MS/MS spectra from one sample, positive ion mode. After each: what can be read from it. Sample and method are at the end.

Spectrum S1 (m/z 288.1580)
mz[112.075]=4
mz[115.054]=16 [C9H7+]
mz[117.068]=2
mz[132.057]=3
mz[135.042]=3
mz[137.058]=32 [C8H9O2+]
mz[138.061]=3
mz[143.047]=17 [C10H7O+]
mz[144.052]=4
mz[147.076]=3
mz[151.097]=4
mz[152.107]=6 [C9H14NO+]
mz[160.051]=10
mz[161.056]=8
mz[171.043]=19 [C11H7O2+]
mz[172.045]=2
mz[175.073]=12 [C11H11O2+]
mz[188.044]=8
mz[201.054]=4
mz[203.068]=100 [C12H11O3+ (loss of C5H11N)]
mz[204.073]=10
mz[288.155]=7 [C17H22NO3+ precursor]
The ion is C17H22NO3+. Likely class: Phenols. Retention time: 4.4 min.

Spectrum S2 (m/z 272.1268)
mz[98.061]=3 [C5H8NO+]
mz[109.102]=6
mz[111.076]=3
mz[115.053]=24 [C9H7+]
mz[135.043]=62 [C8H7O2+]
mz[135.082]=2
mz[136.046]=4
mz[137.094]=6
mz[139.073]=7
mz[143.048]=37 [C10H7O+]
mz[149.130]=6
mz[151.145]=11
mz[159.040]=4
mz[167.141]=9
mz[171.042]=21 [C11H7O2+]
mz[172.047]=4
mz[173.057]=11 [C11H9O2+ (loss of C5H9NO)]
mz[193.159]=3
mz[195.138]=32
mz[201.054]=100 [C12H9O3+ (loss of C4H9N)]
mz[202.059]=14
mz[272.126]=15 [C16H18NO3+ precursor]
Formula C16H17NO3, ion [M+H]+. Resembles Piperyline (O=C(C=CC=Cc1ccc2c(c1)OCO2)N1CCCC1) but not peak for peak; possibly an isomer. Belongs to Benzodioxoles. Retention time: 4.6 min.

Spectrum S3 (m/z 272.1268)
mz[115.053]=31 [C9H7+]
mz[116.057]=2
mz[135.042]=52 [C8H7O2+]
mz[136.046]=3
mz[137.083]=4
mz[143.047]=31 [C10H7O+]
mz[144.051]=3
mz[159.042]=8 [C10H7O2+]
mz[171.043]=27 [C11H7O2+]
mz[172.046]=2
mz[173.058]=11 [C11H9O2+ (*C=CC=Cc1ccc2c(c1)OCO2)]
mz[201.053]=100 [C12H9O3+ (*C(=O)C=CC=Cc1ccc2c(c1)OCO2)]
mz[202.057]=10
mz[272.127]=13 [C16H18NO3+ precursor]
[M+H]+ of Piperyline (C16H17NO3); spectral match. O=C(C=CC=Cc1ccc2c(c1)OCO2)N1CCCC1. (Organoheterocyclic compounds > Benzodioxoles). Retention time: 4.7 min.

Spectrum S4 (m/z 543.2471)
mz[135.042]=5 [C8H7O2+]
mz[201.052]=25 [C12H9O3+]
mz[202.056]=4
mz[272.127]=100 [C16H18NO3+]
mz[273.131]=26
mz[274.130]=2
The ion is C32H35N2O6+. Likely class: Benzodioxoles. Retention time: 4.7 min.

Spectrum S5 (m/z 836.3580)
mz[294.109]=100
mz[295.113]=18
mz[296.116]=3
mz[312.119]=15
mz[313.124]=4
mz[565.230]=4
No annotation. Retention time: 4.7 min.

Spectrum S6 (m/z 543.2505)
mz[120.079]=4
mz[129.100]=4 [C6H13N2O+]
mz[135.040]=6
mz[140.069]=5 [C7H10NO2+]
mz[201.051]=17 [C7H9N2O5+]
mz[272.127]=100 [C16H18NO3+]
mz[273.130]=19
mz[274.129]=3
mz[290.153]=3
The ion is C32H35N2O6+. Likely class: Benzodioxoles. Retention time: 4.7 min.

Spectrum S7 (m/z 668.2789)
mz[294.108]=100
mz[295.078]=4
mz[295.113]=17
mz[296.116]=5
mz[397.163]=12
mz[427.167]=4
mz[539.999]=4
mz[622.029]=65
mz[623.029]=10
Unknown. Retention time: 5.0 min.

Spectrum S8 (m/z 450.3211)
mz[107.085]=7 [C8H11+]
mz[121.099]=8 [C9H13+]
mz[133.099]=9 [C10H13+]
mz[135.115]=12 [C10H15+]
mz[147.116]=12 [C11H15+]
mz[149.131]=14 [C11H17+]
mz[158.080]=18 [C7H12NO3+]
mz[159.115]=10 [C12H15+]
mz[161.131]=16 [C12H17+]
mz[175.147]=16 [C13H19+]
mz[177.128]=12
mz[201.163]=32 [C15H21+]
mz[213.163]=9 [C16H21+]
mz[215.178]=23 [C16H23+]
mz[238.141]=9
mz[254.199]=7
mz[321.257]=34 [C24H33+]
mz[322.260]=10
mz[339.267]=67 [C24H35O+]
mz[340.270]=24
mz[414.300]=100 [C26H40NO3+ (loss of 2 H2O)]
mz[415.305]=34
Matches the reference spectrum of glycodeoxycholic acid. Formula C26H43NO5, ion [M+H]+, structure C1CC2(C)C(CCC3C2CC(O)C2(C)C(C(C)CCC(=O)NCC(=O)O)CCC32)CC1O. Alternative with the same formula: Glycoursodeoxycholic acid (CC(CCC(=O)NCC(=O)O)C1CCC2C3C(O)CC4CC(O)CCC4(C)C3CCC12C). Retention time: 5.2 min.

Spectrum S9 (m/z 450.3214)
mz[121.100]=8 [C9H13+]
mz[133.100]=10 [C10H13+]
mz[135.115]=12 [C10H15+]
mz[147.115]=14 [C11H15+]
mz[149.131]=13 [C11H17+]
mz[158.080]=20 [C7H12NO3+]
mz[159.116]=10 [C12H15+]
mz[161.131]=16 [C12H17+]
mz[175.147]=18 [C13H19+]
mz[177.126]=14 [C12H17O+]
mz[189.162]=10 [C14H21+]
mz[201.162]=32 [C15H21+]
mz[213.163]=9 [C16H21+]
mz[215.178]=23 [C16H23+]
mz[238.143]=8 [C13H20NO3+]
mz[252.158]=9 [C14H22NO3+]
mz[321.257]=33 [C24H33+]
mz[322.260]=9
mz[339.268]=63 [C24H35O+]
mz[340.271]=19
mz[414.300]=100 [C26H40NO3+ (loss of 2 H2O)]
mz[415.303]=32
The ion is C26H44NO5+. May be an in-source fragment. Retention time: 5.2 min.

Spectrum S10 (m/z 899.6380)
mz[339.267]=6 [C24H35O+]
mz[414.300]=100
mz[415.304]=29
mz[416.307]=4
mz[432.311]=29
mz[433.314]=9
mz[450.321]=4
The ion is C52H87N2O10+. Likely class: Steroids and steroid derivatives. Retention time: 5.2 min.
Structure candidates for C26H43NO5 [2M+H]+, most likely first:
Glycoursodeoxycholic acid, CC(CCC(=O)NCC(=O)O)C1CCC2C3C(O)CC4CC(O)CCC4(C)C3CCC12C 0.30
glycodeoxycholic acid, CC(CCC(=O)NCC(=O)O)C1CCC2C3CCC4CC(O)CCC4(C)C3CC(O)C12C 0.06
Glycohyodeoxycholic acid, CC(CCC(=O)NCC(=O)O)C1CCC2C3CC(O)C4CC(O)CCC4(C)C3CCC12C 0.05
not listed 0.59

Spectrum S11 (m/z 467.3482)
mz[121.099]=6 [C9H13+]
mz[133.100]=6 [C10H13+]
mz[135.115]=7 [C10H15+]
mz[147.115]=7 [C11H15+]
mz[149.132]=7 [C11H17+]
mz[158.081]=15 [C7H12NO3+]
mz[159.115]=8 [C12H15+]
mz[161.132]=10 [C12H17+]
mz[163.147]=5 [C12H19+]
mz[175.148]=12 [C13H19+]
mz[177.126]=7 [C12H17O+]
mz[189.163]=7 [C14H21+]
mz[201.162]=21 [C15H21+]
mz[211.148]=6 [C16H19+]
mz[215.178]=17 [C16H23+]
mz[243.211]=5
mz[252.155]=5 [C14H22NO3+]
mz[321.257]=16
mz[339.268]=44 [C24H35O+]
mz[340.272]=15
mz[414.300]=100 [C26H40NO3+ (loss of 2 H2O + NH3)]
mz[415.303]=30
Glycoursodeoxycholic acid, CC(CCC(=O)NCC(=O)O)C1CCC2C3C(O)CC4CC(O)CCC4(C)C3CCC12C or a close isomer (C26H43NO5, [M+NH4]+). Likely class: Steroids and steroid derivatives. Retention time: 5.3 min.
Structure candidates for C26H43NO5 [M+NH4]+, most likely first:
glycodeoxycholic acid, CC(CCC(=O)NCC(=O)O)C1CCC2C3CCC4CC(O)CCC4(C)C3CC(O)C12C 0.19
Glycoursodeoxycholic acid, CC(CCC(=O)NCC(=O)O)C1CCC2C3C(O)CC4CC(O)CCC4(C)C3CCC12C 0.07
Glycohyodeoxycholic acid, CC(CCC(=O)NCC(=O)O)C1CCC2C3CC(O)C4CC(O)CCC4(C)C3CCC12C 0.04
not listed 0.70

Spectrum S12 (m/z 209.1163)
mz[91.054]=5 [C7H7+]
mz[93.034]=5 [C6H5O+]
mz[103.052]=6 [C8H7+]
mz[105.071]=4
mz[110.036]=9
mz[111.039]=6
mz[115.054]=5 [C9H7+ (loss of C3H10O3)]
mz[119.049]=12 [C8H7O+ (loss of C4H10O2)]
mz[125.059]=23 [C7H9O2+ (loss of C5H8O)]
mz[131.049]=6 [C9H7O+ (loss of C3H10O2)]
mz[133.066]=4
mz[147.045]=4
mz[151.076]=10 [C9H11O2+ (loss of C3H6O)]
mz[153.054]=100 [C8H9O3+ (loss of C4H8)]
mz[154.061]=5
mz[163.073]=6 [C10H11O2+ (loss of C2H6O)]
mz[168.075]=34
mz[179.072]=3
mz[194.095]=9
Likely formula C12H16O3 ([M+H]+, ion C12H17O3+). Likely class: Phenol ethers. Retention time: 5.3 min.
Structure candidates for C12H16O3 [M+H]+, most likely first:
Elemicin, C=CCc1cc(OC)c(OC)c(OC)c1 0.34
gamma-Asarone, C=CCc1cc(OC)c(OC)cc1OC 0.20
not listed 0.46

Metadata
Source given for the study: food metagenome
Acquired on: maXis
Study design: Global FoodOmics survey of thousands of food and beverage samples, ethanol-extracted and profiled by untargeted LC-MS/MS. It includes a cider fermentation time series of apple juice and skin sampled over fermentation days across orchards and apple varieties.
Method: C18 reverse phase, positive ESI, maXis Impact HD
Extract: ethanol-water
Material: food
Project: GFOP - Food - Plate1-26;28
Repository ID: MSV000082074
